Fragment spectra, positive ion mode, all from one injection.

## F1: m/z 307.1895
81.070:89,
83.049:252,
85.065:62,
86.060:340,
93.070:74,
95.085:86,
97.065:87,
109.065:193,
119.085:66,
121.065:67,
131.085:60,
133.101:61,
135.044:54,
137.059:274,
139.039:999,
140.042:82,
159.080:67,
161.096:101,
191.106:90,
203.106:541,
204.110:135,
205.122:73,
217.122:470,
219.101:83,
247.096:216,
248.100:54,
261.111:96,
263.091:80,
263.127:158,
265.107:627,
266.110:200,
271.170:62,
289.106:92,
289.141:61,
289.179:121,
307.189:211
Composition C18H27O4+; not identified further. Estimated probability 0.97. tR 256 s.
Fragment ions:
- 81.070 C6H9+
- 83.049 C5H7O+
- 85.065 C5H9O+
- 93.070 C7H9+
- 95.085 C7H11+
- 97.065 C6H9O+
- 109.065 C7H9O+
- 119.085 C9H11+
- 121.065 C8H9O+
- 131.085 C10H11+
- 133.101 C10H13+
- 135.044 C8H7O2+
- 137.059 C8H9O2+
- 139.039 C7H7O3+
- 159.080 C11H11O+
- 161.096 C11H13O+
- 191.106 C12H15O2+
- 203.106 C13H15O2+
- 205.122 C13H17O2+
- 217.122 C14H17O2+
- 219.101 C13H15O3+
- 263.127 C15H19O4+
- 289.179 C18H25O3+
- 307.189 C18H27O4+ (precursor)

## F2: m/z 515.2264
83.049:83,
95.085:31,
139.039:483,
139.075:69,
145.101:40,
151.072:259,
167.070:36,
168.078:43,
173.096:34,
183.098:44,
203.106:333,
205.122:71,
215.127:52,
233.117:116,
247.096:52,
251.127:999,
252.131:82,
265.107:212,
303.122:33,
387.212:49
Composition C28H35O9+; not identified further. Estimated probability 0.93. tR 257 s.
Fragment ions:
- 83.049 C5H7O+
- 139.039 C7H7O3+
- 139.075 C8H11O2+
- 203.106 C13H15O2+
- 205.122 C13H17O2+
- 215.127 C11H19O4+
- 233.117 C14H17O3+
- 247.096 C14H15O4+
- 251.127 C14H19O4+
- 265.107 C14H17O5+

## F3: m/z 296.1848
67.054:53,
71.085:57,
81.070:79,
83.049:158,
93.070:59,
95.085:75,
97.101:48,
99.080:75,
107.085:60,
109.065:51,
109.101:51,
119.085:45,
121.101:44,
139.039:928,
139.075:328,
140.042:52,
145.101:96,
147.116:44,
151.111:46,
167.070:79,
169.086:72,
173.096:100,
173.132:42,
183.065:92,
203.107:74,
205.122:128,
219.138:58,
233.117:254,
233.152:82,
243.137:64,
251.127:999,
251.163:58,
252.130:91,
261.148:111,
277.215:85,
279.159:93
Composition C16H26NO4+; not identified further. Estimated probability 0.96. tR 257 s.
Fragment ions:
- 67.054 C5H7+
- 71.085 C5H11+
- 81.070 C6H9+
- 83.049 C5H7O+
- 93.070 C7H9+
- 95.085 C7H11+
- 97.101 C7H13+
- 99.080 C6H11O+
- 107.085 C8H11+
- 109.065 C7H9O+
- 109.101 C8H13+
- 119.085 C9H11+
- 121.101 C9H13+
- 139.039 C7H7O3+
- 139.075 C8H11O2+
- 145.101 C11H13+
- 147.116 C11H15+
- 151.111 C10H15O+
- 167.070 C9H11O3+
- 169.086 C9H13O3+
- 173.132 C13H17+
- 183.065 C9H11O4+
- 203.107 C13H15O2+
- 205.122 C13H17O2+
- 219.138 C14H19O2+
- 233.117 C14H17O3+
- 233.152 C15H21O2+
- 243.137 C16H19O2+
- 251.127 C14H19O4+
- 251.163 C15H23O3+
- 261.148 C16H21O3+
- 279.159 C16H23O4+

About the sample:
Organism: Alternaria
MS platform: Q Exactive
Time: 3 weeks
Material: fungal culture extract
Method: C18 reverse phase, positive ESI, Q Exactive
Extract: ethyl acetate
Project: Chemical and Genetic Fungal Diversity
Tags: LCMS, ALTERNARIA
